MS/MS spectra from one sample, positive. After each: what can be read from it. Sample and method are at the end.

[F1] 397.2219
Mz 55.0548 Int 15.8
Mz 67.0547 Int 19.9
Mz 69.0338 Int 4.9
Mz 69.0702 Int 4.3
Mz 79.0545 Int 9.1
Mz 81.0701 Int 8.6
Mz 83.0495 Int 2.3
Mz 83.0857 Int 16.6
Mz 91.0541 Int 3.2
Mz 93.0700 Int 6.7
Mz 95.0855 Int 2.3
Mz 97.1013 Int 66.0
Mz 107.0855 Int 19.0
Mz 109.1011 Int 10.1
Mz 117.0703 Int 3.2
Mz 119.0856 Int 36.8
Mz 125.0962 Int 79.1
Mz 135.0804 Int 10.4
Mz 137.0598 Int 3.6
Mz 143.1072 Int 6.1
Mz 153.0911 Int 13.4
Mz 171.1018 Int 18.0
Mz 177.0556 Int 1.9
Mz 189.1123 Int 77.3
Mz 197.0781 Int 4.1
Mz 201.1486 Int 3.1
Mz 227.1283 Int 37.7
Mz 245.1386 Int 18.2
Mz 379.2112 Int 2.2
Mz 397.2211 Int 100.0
Tentative composition C21H33O7+. Another ion of the same compound would help confirm this. Observed at 4.7 min.
Annotated peaks: m/z 55.0548 C4H7+; m/z 67.0547 C5H7+; m/z 69.0338 C4H5O+; m/z 69.0702 C5H9+; m/z 79.0545 C6H7+; m/z 81.0701 C6H9+; m/z 83.0857 C6H11+; m/z 91.0541 C7H7+; m/z 93.0700 C7H9+; m/z 97.1013 C7H13+; m/z 107.0855 C8H11+; m/z 109.1011 C8H13+; m/z 117.0703 C9H9+; m/z 119.0856 C9H11+; m/z 125.0962 C8H13O+; m/z 135.0804 C9H11O+; m/z 137.0598 C8H9O2+; m/z 143.1072 C8H15O2+; m/z 153.0911 C9H13O2+; m/z 171.1018 C9H15O3+; m/z 189.1123 C9H17O4+; m/z 227.1283 C12H19O4+; m/z 245.1386 C12H21O5+; m/z 397.2211 C21H33O7+ precursor

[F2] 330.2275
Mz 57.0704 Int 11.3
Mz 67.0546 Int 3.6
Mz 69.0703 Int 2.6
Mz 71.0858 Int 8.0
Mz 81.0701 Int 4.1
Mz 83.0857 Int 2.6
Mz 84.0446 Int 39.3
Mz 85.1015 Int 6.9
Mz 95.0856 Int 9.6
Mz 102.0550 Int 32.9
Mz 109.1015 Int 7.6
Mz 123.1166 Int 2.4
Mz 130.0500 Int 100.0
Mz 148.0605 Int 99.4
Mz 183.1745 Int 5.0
glutamate dodecanoic acid, C17H31NO5, [M+H]+, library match (level 2). SMILES CCCCCCCCCCCC(=O)NC(CCC(=O)O)C(=O)O The spectrum does not place double bonds or branches. Observed at 4.7 min.
Annotated peaks: m/z 57.0704 C4H9+; m/z 67.0546 C5H7+; m/z 69.0703 C5H9+; m/z 71.0858 C5H11+; m/z 81.0701 C6H9+; m/z 83.0857 C6H11+; m/z 84.0446 C4H6NO+; m/z 85.1015 C6H13+; m/z 95.0856 C7H11+; m/z 102.0550 C4H8NO2+; m/z 109.1015 C8H13+; m/z 123.1166 C9H15+; m/z 130.0500 C5H8NO3+; m/z 148.0605 C5H10NO4+; m/z 183.1745 C12H23O+

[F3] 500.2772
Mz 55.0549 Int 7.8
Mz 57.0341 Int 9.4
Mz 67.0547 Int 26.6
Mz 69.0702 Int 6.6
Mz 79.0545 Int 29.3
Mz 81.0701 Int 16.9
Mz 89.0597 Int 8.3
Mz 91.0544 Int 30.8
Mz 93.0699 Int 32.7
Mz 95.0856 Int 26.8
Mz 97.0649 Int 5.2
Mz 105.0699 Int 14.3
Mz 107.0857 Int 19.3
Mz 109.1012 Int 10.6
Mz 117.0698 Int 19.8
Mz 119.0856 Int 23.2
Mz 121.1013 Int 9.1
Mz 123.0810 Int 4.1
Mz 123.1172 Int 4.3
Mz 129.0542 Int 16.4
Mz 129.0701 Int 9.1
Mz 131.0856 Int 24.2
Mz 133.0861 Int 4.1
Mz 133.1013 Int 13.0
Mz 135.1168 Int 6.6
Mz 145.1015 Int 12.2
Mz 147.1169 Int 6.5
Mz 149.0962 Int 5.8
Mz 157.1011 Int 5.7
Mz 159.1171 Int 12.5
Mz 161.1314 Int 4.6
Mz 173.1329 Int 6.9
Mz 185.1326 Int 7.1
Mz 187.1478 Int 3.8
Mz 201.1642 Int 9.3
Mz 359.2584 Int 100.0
lysophosphatidylethanolamine; LPE 20:5; C25H42NO7P; [M+H]+. Observed at 4.8 min.
Annotated peaks: m/z 55.0549 C4H7+; m/z 57.0341 C3H5O+; m/z 67.0547 C5H7+; m/z 69.0702 C5H9+; m/z 79.0545 C6H7+; m/z 81.0701 C6H9+; m/z 91.0544 C7H7+; m/z 93.0699 C7H9+; m/z 95.0856 C7H11+; m/z 97.0649 C6H9O+; m/z 105.0699 C8H9+; m/z 107.0857 C8H11+; m/z 109.1012 C8H13+; m/z 117.0698 C9H9+; m/z 119.0856 C9H11+; m/z 121.1013 C9H13+; m/z 123.0810 C8H11O+; m/z 123.1172 C9H15+; m/z 129.0542 C6H9O3+; m/z 129.0701 C10H9+; m/z 131.0856 C10H11+; m/z 133.1013 C10H13+; m/z 135.1168 C10H15+; m/z 145.1015 C11H13+; m/z 147.1169 C11H15+; m/z 149.0962 C10H13O+; m/z 157.1011 C12H13+; m/z 159.1171 C12H15+; m/z 173.1329 C13H17+; m/z 185.1326 C14H17+; m/z 201.1642 C15H21+; m/z 359.2584 C23H35O3+

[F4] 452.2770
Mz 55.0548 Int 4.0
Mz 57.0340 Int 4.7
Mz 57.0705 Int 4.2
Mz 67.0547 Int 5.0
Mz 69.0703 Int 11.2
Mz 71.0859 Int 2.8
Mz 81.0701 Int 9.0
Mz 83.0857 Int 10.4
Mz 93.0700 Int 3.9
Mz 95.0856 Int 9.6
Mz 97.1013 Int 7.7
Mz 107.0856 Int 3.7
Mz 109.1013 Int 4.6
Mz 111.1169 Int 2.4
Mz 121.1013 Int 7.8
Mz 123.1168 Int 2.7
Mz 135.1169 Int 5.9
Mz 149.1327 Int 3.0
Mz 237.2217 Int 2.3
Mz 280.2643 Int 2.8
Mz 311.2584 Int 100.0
Lipid: LPE 16:1 (C21H42NO7P, [M+H]+). Observed at 4.8 min.
Annotated peaks: m/z 55.0548 C4H7+; m/z 57.0340 C3H5O+; m/z 57.0705 C4H9+; m/z 67.0547 C5H7+; m/z 69.0703 C5H9+; m/z 81.0701 C6H9+; m/z 83.0857 C6H11+; m/z 95.0856 C7H11+; m/z 97.1013 C7H13+; m/z 109.1013 C8H13+; m/z 121.1013 C9H13+; m/z 135.1169 C10H15+; m/z 311.2584 C19H35O3+

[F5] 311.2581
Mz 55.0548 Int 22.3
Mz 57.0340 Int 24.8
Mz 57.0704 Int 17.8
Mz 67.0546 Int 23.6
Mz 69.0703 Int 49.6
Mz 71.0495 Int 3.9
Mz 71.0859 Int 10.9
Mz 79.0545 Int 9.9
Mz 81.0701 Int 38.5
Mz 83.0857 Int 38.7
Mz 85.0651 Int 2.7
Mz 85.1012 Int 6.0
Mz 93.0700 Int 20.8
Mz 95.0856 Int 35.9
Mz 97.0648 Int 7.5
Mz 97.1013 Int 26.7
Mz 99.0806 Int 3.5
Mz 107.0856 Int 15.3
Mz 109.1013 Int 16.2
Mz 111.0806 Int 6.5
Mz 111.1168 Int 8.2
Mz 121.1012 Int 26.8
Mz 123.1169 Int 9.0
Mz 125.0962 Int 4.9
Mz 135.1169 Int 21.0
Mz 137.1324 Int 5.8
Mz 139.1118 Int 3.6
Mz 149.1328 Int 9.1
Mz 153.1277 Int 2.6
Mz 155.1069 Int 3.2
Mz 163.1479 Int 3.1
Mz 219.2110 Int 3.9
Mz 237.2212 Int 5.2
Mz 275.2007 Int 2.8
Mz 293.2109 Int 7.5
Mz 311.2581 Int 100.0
Ion formula C19H35O3+; adduct and structure open. Likely class: Glycerolipids. Possibly formed in the source. Observed at 4.8 min.
Annotated peaks: m/z 55.0548 C4H7+; m/z 57.0340 C3H5O+; m/z 57.0704 C4H9+; m/z 67.0546 C5H7+; m/z 69.0703 C5H9+; m/z 71.0495 C4H7O+; m/z 71.0859 C5H11+; m/z 79.0545 C6H7+; m/z 81.0701 C6H9+; m/z 83.0857 C6H11+; m/z 85.0651 C5H9O+; m/z 85.1012 C6H13+; m/z 93.0700 C7H9+; m/z 95.0856 C7H11+; m/z 97.0648 C6H9O+; m/z 97.1013 C7H13+; m/z 99.0806 C6H11O+; m/z 107.0856 C8H11+; m/z 109.1013 C8H13+; m/z 111.0806 C7H11O+; m/z 111.1168 C8H15+; m/z 121.1012 C9H13+; m/z 123.1169 C9H15+; m/z 125.0962 C8H13O+; m/z 135.1169 C10H15+; m/z 137.1324 C10H17+; m/z 139.1118 C9H15O+; m/z 149.1328 C11H17+; m/z 153.1277 C10H17O+; m/z 155.1069 C9H15O2+; m/z 163.1479 C12H19+; m/z 219.2110 C16H27+ (C3H8O3 lost); m/z 237.2212 C16H29O+ (C3H6O2 lost); m/z 311.2581 C19H35O3+ precursor

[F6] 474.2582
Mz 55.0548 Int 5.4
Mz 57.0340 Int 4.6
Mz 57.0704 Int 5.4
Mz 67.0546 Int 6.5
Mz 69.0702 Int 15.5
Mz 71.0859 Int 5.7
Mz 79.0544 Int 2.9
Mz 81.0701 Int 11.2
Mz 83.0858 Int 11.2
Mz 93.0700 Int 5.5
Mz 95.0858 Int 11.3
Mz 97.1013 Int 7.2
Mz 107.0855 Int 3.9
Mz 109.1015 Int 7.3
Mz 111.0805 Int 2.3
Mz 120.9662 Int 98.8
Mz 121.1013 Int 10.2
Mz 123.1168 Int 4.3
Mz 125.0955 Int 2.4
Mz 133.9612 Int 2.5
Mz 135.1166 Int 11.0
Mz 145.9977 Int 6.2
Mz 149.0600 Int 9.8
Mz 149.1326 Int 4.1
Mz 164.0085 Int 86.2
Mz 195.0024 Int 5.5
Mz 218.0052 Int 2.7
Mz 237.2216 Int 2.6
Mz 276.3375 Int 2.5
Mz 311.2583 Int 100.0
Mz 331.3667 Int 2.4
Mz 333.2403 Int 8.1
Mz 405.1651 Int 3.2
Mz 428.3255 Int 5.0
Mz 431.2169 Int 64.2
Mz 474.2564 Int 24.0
Likely formula C21H42NO7P ([M+Na]+, ion C21H42NNaO7P+). Likely class: Glycerophospholipids. Observed at 4.8 min.
Annotated peaks: m/z 55.0548 C4H7+; m/z 57.0340 C3H5O+; m/z 57.0704 C4H9+; m/z 67.0546 C5H7+; m/z 69.0702 C5H9+; m/z 71.0859 C5H11+; m/z 81.0701 C6H9+; m/z 83.0858 C6H11+; m/z 93.0700 C7H9+; m/z 95.0858 C7H11+; m/z 97.1013 C7H13+; m/z 109.1015 C8H13+; m/z 121.1013 C9H13+; m/z 123.1168 C9H15+; m/z 135.1166 C10H15+; m/z 145.9977 C2H6NNaO3P+; m/z 149.0600 C9H9O2+; m/z 149.1326 C11H17+; m/z 164.0085 C2H8NNaO4P+; m/z 195.0024 C3H9NaO6P+; m/z 311.2583 C19H35O3+; m/z 333.2403 C19H34NaO3+; m/z 431.2169 C19H37NaO7P+ (C2H5N lost); m/z 474.2564 C21H42NNaO7P+ precursor

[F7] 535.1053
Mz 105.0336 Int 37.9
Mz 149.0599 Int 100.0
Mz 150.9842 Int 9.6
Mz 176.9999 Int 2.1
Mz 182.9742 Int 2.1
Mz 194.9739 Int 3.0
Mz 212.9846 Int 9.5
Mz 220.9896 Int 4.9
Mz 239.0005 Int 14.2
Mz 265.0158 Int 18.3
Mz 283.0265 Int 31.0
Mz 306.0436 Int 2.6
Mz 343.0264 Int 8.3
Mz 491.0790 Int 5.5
Unassigned. Observed at 4.9 min.

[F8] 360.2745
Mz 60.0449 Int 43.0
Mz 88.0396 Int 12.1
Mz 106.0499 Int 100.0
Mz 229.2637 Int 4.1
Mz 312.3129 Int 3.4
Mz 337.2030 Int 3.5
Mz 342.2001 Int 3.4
Likely formula C19H37NO5 ([M+H]+, ion C19H38NO5+). Observed at 5.0 min.
Possible structures for C19H37NO5 [M+H]+ (probability): 10% O=C(CCCCCCCCCCCCCCCO)NC(CO)C(=O)O (in silico); 4% 3-hydroxyhexadecanoyl serine, CCCCCCCCCCCCCC(O)CC(=O)NC(CO)C(=O)O (in silico); 86% not listed
Annotated peaks: m/z 60.0449 C2H6NO+; m/z 88.0396 C3H6NO2+; m/z 106.0499 C3H8NO3+

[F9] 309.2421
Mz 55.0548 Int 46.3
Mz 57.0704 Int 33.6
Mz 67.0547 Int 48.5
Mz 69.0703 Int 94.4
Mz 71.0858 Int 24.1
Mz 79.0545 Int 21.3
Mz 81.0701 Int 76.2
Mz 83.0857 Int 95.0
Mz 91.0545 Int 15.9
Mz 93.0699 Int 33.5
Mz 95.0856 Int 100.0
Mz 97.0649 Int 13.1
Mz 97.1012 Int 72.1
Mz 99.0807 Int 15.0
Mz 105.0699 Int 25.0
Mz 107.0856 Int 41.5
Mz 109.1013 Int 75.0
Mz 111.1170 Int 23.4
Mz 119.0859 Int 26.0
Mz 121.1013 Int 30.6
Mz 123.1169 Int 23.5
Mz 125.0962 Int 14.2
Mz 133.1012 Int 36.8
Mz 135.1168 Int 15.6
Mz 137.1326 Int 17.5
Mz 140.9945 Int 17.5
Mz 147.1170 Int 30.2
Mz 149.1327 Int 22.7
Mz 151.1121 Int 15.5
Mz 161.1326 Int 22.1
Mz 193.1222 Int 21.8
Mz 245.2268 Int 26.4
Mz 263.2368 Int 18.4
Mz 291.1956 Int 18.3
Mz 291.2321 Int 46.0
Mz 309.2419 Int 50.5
Ion formula C19H33O3+; adduct and structure open. Observed at 5.0 min.
Annotated peaks: m/z 55.0548 C4H7+; m/z 57.0704 C4H9+; m/z 67.0547 C5H7+; m/z 69.0703 C5H9+; m/z 71.0858 C5H11+; m/z 79.0545 C6H7+; m/z 81.0701 C6H9+; m/z 83.0857 C6H11+; m/z 91.0545 C7H7+; m/z 93.0699 C7H9+; m/z 95.0856 C7H11+; m/z 97.0649 C6H9O+; m/z 97.1012 C7H13+; m/z 99.0807 C6H11O+; m/z 105.0699 C8H9+; m/z 107.0856 C8H11+; m/z 109.1013 C8H13+; m/z 111.1170 C8H15+; m/z 119.0859 C9H11+; m/z 121.1013 C9H13+; m/z 123.1169 C9H15+; m/z 125.0962 C8H13O+; m/z 133.1012 C10H13+; m/z 135.1168 C10H15+; m/z 137.1326 C10H17+; m/z 147.1170 C11H15+; m/z 149.1327 C11H17+; m/z 151.1121 C10H15O+; m/z 161.1326 C12H17+; m/z 193.1222 C12H17O2+; m/z 245.2268 C18H29+ (CH2O2 + H2O lost); m/z 263.2368 C18H31O+ (CH2O2 lost); m/z 291.2321 C19H31O2+ (H2O lost); m/z 309.2419 C19H33O3+ precursor

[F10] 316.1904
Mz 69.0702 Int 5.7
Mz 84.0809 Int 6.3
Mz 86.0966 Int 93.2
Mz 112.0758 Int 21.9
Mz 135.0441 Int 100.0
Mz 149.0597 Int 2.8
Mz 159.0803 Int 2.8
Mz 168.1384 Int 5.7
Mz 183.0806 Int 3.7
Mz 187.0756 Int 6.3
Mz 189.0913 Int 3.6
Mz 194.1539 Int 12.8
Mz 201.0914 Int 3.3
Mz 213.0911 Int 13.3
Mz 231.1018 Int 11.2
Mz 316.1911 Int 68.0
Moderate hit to piperettine, O=C(CCCCC=Cc1ccc2c(c1)OCO2)N1CCCCC1; C19H25NO3 as [M+H]+. The formula is firmer than the structure. Belongs to Benzodioxoles. Observed at 5.0 min.
Annotated peaks: m/z 84.0809 C5H10N+; m/z 86.0966 C5H12N+; m/z 112.0758 C6H10NO+; m/z 135.0441 C8H7O2+; m/z 187.0756 C12H11O2+; m/z 189.0913 C12H13O2+; m/z 194.1539 C12H20NO+; m/z 213.0911 C14H13O2+; m/z 231.1018 C14H15O3+ (C5H11N lost); m/z 316.1911 C19H26NO3+ precursor

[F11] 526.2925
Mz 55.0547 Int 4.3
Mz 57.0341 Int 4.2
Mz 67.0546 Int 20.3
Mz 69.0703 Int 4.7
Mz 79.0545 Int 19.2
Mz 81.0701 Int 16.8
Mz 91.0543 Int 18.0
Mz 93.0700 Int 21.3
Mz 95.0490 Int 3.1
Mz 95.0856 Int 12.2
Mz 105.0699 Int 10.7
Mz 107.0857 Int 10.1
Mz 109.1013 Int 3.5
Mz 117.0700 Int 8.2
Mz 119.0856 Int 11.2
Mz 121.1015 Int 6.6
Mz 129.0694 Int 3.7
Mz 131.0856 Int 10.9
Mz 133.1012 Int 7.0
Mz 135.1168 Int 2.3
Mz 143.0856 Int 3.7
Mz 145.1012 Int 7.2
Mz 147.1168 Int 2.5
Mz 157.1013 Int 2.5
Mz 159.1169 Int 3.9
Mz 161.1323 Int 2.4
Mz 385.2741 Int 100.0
Level 3: LPE 22:6 | C27H44NO7P | [M+H]+. Observed at 5.0 min.
Annotated peaks: m/z 55.0547 C4H7+; m/z 57.0341 C3H5O+; m/z 67.0546 C5H7+; m/z 69.0703 C5H9+; m/z 79.0545 C6H7+; m/z 81.0701 C6H9+; m/z 91.0543 C7H7+; m/z 93.0700 C7H9+; m/z 95.0856 C7H11+; m/z 105.0699 C8H9+; m/z 107.0857 C8H11+; m/z 117.0700 C9H9+; m/z 119.0856 C9H11+; m/z 121.1015 C9H13+; m/z 131.0856 C10H11+; m/z 133.1012 C10H13+; m/z 145.1012 C11H13+; m/z 385.2741 C25H37O3+

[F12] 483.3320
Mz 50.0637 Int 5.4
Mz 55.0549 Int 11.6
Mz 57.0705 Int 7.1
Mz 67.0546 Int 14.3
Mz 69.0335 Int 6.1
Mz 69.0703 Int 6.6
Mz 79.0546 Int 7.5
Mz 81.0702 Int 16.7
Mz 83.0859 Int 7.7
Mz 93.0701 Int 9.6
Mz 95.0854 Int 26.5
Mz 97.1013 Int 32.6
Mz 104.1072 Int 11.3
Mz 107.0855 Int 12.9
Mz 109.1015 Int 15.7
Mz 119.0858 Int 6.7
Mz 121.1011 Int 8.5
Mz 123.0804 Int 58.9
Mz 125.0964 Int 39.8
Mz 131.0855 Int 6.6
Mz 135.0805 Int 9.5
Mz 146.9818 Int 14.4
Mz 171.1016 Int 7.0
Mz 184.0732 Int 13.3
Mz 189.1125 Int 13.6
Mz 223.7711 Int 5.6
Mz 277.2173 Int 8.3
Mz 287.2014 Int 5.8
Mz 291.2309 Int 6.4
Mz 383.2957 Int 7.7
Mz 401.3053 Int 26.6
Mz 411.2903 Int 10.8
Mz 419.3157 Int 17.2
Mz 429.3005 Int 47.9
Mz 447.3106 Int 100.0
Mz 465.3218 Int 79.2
Ion formula C27H47O7+; adduct and structure open. Observed at 5.1 min.
Annotated peaks: m/z 55.0549 C4H7+; m/z 57.0705 C4H9+; m/z 67.0546 C5H7+; m/z 69.0335 C4H5O+; m/z 69.0703 C5H9+; m/z 79.0546 C6H7+; m/z 81.0702 C6H9+; m/z 83.0859 C6H11+; m/z 93.0701 C7H9+; m/z 95.0854 C7H11+; m/z 97.1013 C7H13+; m/z 107.0855 C8H11+; m/z 109.1015 C8H13+; m/z 119.0858 C9H11+; m/z 121.1011 C9H13+; m/z 123.0804 C8H11O+; m/z 125.0964 C8H13O+; m/z 131.0855 C10H11+; m/z 135.0805 C9H11O+; m/z 171.1016 C9H15O3+; m/z 184.0732 C9H12O4+•; m/z 189.1125 C9H17O4+; m/z 277.2173 C18H29O2+; m/z 383.2957 C26H39O2+; m/z 401.3053 C26H41O3+ (CH6O4 lost); m/z 411.2903 C27H39O3+ (H8O4 lost); m/z 419.3157 C26H43O4+ (CH2O2 + H2O lost); m/z 429.3005 C27H41O4+ (3 H2O lost); m/z 447.3106 C27H43O5+ (2 H2O lost); m/z 465.3218 C27H45O6+ (H2O lost)

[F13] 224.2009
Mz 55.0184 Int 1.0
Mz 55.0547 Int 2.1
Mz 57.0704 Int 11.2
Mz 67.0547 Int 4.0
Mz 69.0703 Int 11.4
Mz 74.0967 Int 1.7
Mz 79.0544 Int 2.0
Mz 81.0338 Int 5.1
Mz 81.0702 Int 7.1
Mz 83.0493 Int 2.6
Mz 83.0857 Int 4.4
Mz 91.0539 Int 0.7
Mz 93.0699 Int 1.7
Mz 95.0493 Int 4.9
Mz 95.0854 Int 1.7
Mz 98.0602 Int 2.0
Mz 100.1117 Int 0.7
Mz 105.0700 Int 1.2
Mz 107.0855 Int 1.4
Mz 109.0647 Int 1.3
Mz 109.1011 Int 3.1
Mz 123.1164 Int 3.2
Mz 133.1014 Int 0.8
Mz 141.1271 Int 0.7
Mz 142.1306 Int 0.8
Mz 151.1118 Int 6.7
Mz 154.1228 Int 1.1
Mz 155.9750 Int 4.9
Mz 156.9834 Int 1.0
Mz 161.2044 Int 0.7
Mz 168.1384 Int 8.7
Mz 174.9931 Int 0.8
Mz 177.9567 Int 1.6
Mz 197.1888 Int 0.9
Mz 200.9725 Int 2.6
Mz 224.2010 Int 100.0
C14H25NO, seen as [M+H]+. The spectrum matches Pellitorine, C(C=CCCCCC)=CC(=O)NCC(C)C (MSI level 2). (Fatty Acyls). Observed at 5.1 min.
Annotated peaks: m/z 55.0547 C4H7+; m/z 57.0704 C4H9+; m/z 67.0547 C5H7+; m/z 69.0703 C5H9+; m/z 74.0967 C4H12N+; m/z 79.0544 C6H7+; m/z 81.0338 C5H5O+; m/z 81.0702 C6H9+; m/z 83.0493 C5H7O+; m/z 83.0857 C6H11+; m/z 93.0699 C7H9+; m/z 95.0493 C6H7O+; m/z 98.0602 C5H8NO+; m/z 109.0647 C7H9O+; m/z 109.1011 C8H13+; m/z 123.1164 C9H15+; m/z 151.1118 C10H15O+ (C4H11N lost); m/z 154.1228 C9H16NO+ (C5H10 lost); m/z 168.1384 C10H18NO+ (C4H8 lost); m/z 224.2010 C14H26NO+ precursor

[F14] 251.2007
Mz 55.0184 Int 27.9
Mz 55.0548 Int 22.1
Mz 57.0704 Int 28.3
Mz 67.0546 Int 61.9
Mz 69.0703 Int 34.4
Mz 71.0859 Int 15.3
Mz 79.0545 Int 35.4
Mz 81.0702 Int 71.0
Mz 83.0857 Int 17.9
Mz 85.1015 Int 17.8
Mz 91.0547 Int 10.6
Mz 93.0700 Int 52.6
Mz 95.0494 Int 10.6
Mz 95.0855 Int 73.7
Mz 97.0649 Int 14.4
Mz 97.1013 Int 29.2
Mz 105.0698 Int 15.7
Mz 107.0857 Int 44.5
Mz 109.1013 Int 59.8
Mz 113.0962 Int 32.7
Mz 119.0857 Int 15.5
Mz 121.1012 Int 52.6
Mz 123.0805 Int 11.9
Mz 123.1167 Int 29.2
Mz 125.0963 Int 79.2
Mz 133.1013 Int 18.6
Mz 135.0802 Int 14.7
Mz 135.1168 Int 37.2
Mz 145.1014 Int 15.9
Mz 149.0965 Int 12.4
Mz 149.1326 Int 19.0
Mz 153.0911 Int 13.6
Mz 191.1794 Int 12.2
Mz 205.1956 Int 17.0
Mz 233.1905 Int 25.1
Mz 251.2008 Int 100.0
Ion formula C16H27O2+; adduct and structure open. Observed at 5.2 min.
Annotated peaks: m/z 55.0184 C3H3O+; m/z 55.0548 C4H7+; m/z 57.0704 C4H9+; m/z 67.0546 C5H7+; m/z 69.0703 C5H9+; m/z 71.0859 C5H11+; m/z 79.0545 C6H7+; m/z 81.0702 C6H9+; m/z 83.0857 C6H11+; m/z 85.1015 C6H13+; m/z 91.0547 C7H7+; m/z 93.0700 C7H9+; m/z 95.0494 C6H7O+; m/z 95.0855 C7H11+; m/z 97.0649 C6H9O+; m/z 97.1013 C7H13+; m/z 105.0698 C8H9+; m/z 107.0857 C8H11+; m/z 109.1013 C8H13+; m/z 113.0962 C7H13O+; m/z 119.0857 C9H11+; m/z 121.1012 C9H13+; m/z 123.0805 C8H11O+; m/z 123.1167 C9H15+; m/z 125.0963 C8H13O+; m/z 133.1013 C10H13+; m/z 135.0802 C9H11O+; m/z 135.1168 C10H15+; m/z 149.0965 C10H13O+; m/z 149.1326 C11H17+; m/z 153.0911 C9H13O2+ (C7H14 lost); m/z 191.1794 C14H23+ (C2H4O2 lost); m/z 205.1956 C15H25+ (CH2O2 lost); m/z 233.1905 C16H25O+ (H2O lost); m/z 251.2008 C16H27O2+ precursor

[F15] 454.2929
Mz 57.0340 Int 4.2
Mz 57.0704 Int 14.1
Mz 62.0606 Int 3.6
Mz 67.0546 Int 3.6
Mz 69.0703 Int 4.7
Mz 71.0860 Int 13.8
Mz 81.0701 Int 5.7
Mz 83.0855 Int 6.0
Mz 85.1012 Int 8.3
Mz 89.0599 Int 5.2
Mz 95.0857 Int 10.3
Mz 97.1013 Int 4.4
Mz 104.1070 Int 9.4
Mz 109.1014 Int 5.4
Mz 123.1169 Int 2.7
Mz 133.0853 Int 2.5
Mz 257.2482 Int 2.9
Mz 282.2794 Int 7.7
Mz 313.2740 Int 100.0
LPE 16:0, C21H44NO7P, [M+H]+; lysophosphatidylethanolamine by its class-specific fragments. Observed at 5.2 min.
Annotated peaks: m/z 57.0340 C3H5O+; m/z 57.0704 C4H9+; m/z 69.0703 C5H9+; m/z 71.0860 C5H11+; m/z 81.0701 C6H9+; m/z 83.0855 C6H11+; m/z 85.1012 C6H13+; m/z 89.0599 C4H9O2+; m/z 95.0857 C7H11+; m/z 97.1013 C7H13+; m/z 109.1014 C8H13+; m/z 282.2794 C18H36NO+; m/z 313.2740 C19H37O3+

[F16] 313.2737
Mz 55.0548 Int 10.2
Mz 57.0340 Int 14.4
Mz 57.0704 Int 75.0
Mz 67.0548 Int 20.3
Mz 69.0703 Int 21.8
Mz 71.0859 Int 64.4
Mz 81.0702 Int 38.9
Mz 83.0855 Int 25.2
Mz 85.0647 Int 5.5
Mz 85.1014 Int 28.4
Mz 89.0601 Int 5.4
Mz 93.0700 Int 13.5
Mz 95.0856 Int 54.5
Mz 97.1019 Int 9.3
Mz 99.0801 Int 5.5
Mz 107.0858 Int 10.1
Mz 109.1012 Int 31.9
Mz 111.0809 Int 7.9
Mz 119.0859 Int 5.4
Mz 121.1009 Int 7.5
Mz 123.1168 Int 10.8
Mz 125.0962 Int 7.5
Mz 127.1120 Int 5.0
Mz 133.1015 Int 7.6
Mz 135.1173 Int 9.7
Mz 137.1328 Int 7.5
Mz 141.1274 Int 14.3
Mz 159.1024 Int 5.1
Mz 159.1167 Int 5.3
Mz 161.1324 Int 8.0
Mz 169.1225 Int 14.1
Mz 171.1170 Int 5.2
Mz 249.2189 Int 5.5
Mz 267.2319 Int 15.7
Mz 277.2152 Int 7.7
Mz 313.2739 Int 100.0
Ion formula C19H37O3+; adduct and structure open. Likely class: Glycerolipids. Possibly formed in the source. Co-elutes with F15, which gives this ion as a fragment: possibly formed in the source. Observed at 5.2 min.
Annotated peaks: m/z 55.0548 C4H7+; m/z 57.0340 C3H5O+; m/z 57.0704 C4H9+; m/z 67.0548 C5H7+; m/z 69.0703 C5H9+; m/z 71.0859 C5H11+; m/z 81.0702 C6H9+; m/z 83.0855 C6H11+; m/z 85.0647 C5H9O+; m/z 85.1014 C6H13+; m/z 93.0700 C7H9+; m/z 95.0856 C7H11+; m/z 97.1019 C7H13+; m/z 99.0801 C6H11O+; m/z 107.0858 C8H11+; m/z 109.1012 C8H13+; m/z 111.0809 C7H11O+; m/z 119.0859 C9H11+; m/z 121.1009 C9H13+; m/z 123.1168 C9H15+; m/z 125.0962 C8H13O+; m/z 127.1120 C8H15O+; m/z 133.1015 C10H13+; m/z 135.1173 C10H15+; m/z 137.1328 C10H17+; m/z 141.1274 C9H17O+; m/z 159.1024 C8H15O3+; m/z 159.1167 C12H15+; m/z 161.1324 C12H17+; m/z 169.1225 C10H17O2+; m/z 267.2319 C17H31O2+ (C2H6O lost); m/z 313.2739 C19H37O3+ precursor

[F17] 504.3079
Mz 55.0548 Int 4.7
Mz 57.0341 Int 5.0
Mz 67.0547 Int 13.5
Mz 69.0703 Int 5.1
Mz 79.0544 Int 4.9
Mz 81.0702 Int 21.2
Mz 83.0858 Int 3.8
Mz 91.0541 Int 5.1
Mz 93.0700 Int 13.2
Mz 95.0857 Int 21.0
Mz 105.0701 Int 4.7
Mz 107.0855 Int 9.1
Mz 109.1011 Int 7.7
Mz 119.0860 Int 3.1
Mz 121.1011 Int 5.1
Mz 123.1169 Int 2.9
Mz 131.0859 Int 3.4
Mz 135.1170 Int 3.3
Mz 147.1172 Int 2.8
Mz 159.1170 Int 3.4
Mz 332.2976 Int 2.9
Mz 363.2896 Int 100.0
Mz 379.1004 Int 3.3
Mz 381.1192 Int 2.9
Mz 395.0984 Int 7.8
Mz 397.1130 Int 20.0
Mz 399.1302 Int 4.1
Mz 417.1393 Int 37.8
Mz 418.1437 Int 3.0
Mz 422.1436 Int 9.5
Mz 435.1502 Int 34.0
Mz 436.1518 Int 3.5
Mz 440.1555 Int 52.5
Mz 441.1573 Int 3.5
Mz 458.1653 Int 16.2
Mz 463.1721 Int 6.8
Fragments are those of a lysophosphatidylethanolamine. Mass fits LPE 20:3, C25H46NO7P, as [M+H]+. Observed at 5.2 min.
Annotated peaks: m/z 55.0548 C4H7+; m/z 57.0341 C3H5O+; m/z 67.0547 C5H7+; m/z 69.0703 C5H9+; m/z 79.0544 C6H7+; m/z 81.0702 C6H9+; m/z 91.0541 C7H7+; m/z 93.0700 C7H9+; m/z 95.0857 C7H11+; m/z 105.0701 C8H9+; m/z 107.0855 C8H11+; m/z 109.1011 C8H13+; m/z 121.1011 C9H13+; m/z 363.2896 C23H39O3+

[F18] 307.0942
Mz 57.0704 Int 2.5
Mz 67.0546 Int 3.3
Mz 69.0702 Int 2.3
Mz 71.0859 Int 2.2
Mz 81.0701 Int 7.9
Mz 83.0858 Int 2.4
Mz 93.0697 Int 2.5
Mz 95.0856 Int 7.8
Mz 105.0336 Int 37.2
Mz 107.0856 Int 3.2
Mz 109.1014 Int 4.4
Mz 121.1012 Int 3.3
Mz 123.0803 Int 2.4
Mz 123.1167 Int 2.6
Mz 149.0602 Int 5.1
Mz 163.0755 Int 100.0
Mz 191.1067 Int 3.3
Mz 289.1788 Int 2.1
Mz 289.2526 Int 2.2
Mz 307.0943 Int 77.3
Likely formula C17H16O4 ([M+Na]+, ion C17H16NaO4+). Observed at 5.2 min.
Possible structures for C17H16O4 [M+Na]+ (probability): 47% CC(COC(=O)c1ccccc1)OC(=O)c1ccccc1; 14% 3-benzoyloxypropyl benzoate, O=C(OCCCOC(=O)c1ccccc1)c1ccccc1; 39% not listed
Annotated peaks: m/z 81.0701 C6H9+; m/z 95.0856 C7H11+; m/z 105.0336 C7H5O+; m/z 149.0602 C9H9O2+; m/z 163.0755 C10H11O2+; m/z 307.0943 C17H16NaO4+ precursor

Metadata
Species: Homo sapiens
MS platform: Q Exactive
Study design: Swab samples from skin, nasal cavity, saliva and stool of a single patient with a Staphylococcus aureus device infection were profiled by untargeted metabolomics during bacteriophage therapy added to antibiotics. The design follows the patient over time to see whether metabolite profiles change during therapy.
Run details: treatment: bacteriophage therapy with antibiotics; material: saliva swab; clinical group: Staphylococcus aureus device infection; method: C18 reverse phase, positive ESI, Q Exactive; extract: methanol-water (4:1)
Data set: Bacteriophage
